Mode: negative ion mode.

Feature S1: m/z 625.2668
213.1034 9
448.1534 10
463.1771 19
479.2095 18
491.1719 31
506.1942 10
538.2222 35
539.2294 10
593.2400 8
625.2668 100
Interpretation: C35H37N4O7-; most likely C35H38N4O7 as [M-H]-. No structure assigned. Energy setting: 27.5.
Peaks:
213.1034 C13H13N2O-
479.2095 C29H27N4O3-
491.1719 C29H23N4O4-
506.1942 C27H28N3O7-
538.2222 C31H30N4O5-•
539.2294 C31H31N4O5-
593.2400 C34H33N4O6-
625.2668 precursor

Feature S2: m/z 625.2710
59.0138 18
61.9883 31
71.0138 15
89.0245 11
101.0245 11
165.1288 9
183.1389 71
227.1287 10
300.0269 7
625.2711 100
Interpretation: Composition C27H45O16-; not identified further. Energy setting: 27.5.
Peaks:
59.0138 C2H3O2-
71.0138 C3H3O2-
89.0245 C3H5O3-
101.0245 C4H5O3-
165.1288 C11H17O-
183.1389 C11H19O2-
227.1287 C12H19O4-
625.2711 precursor

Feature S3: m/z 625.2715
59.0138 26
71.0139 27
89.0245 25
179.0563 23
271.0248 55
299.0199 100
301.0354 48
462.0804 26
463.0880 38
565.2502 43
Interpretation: Best ion formula, uncertain: C27H45O16-. Energy setting: 27.5.
Peaks:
59.0138 C2H3O2-
71.0139 C3H3O2-
89.0245 C3H5O3-
179.0563 C6H11O6-
301.0354 C15H9O7-
565.2502 C25H41O14-

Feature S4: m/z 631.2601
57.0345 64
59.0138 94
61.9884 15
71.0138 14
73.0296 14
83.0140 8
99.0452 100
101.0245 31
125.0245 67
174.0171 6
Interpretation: Composition C29H43O15-; not identified further. Energy setting: 27.5.
Peaks:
57.0345 C3H5O-
59.0138 C2H3O2-
71.0138 C3H3O2-
73.0296 C3H5O2-
83.0140 C4H3O2-
99.0452 C5H7O2-
101.0245 C4H5O3-
125.0245 C6H5O3-

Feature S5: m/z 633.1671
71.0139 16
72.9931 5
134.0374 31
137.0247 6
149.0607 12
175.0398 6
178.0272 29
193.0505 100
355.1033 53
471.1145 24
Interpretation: C26H33O18-; most likely C26H34O18 as [M-H]-. No structure assigned. Energy setting: 27.5.
Peaks:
71.0139 C3H3O2-
72.9931 C2HO3-
134.0374 C8H6O2-•
137.0247 C7H5O3-
149.0607 C9H9O2-
175.0398 C10H7O3-
178.0272 C9H6O4-•
193.0505 C10H9O4-
355.1033 C16H19O9-
471.1145 C20H23O13-

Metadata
Source given for the study: Allium macrostemon
Mass spectrometer: Q Exactive
Title: Reference metabolome of Allium macrostemon, several tissues, redundant spectra removed
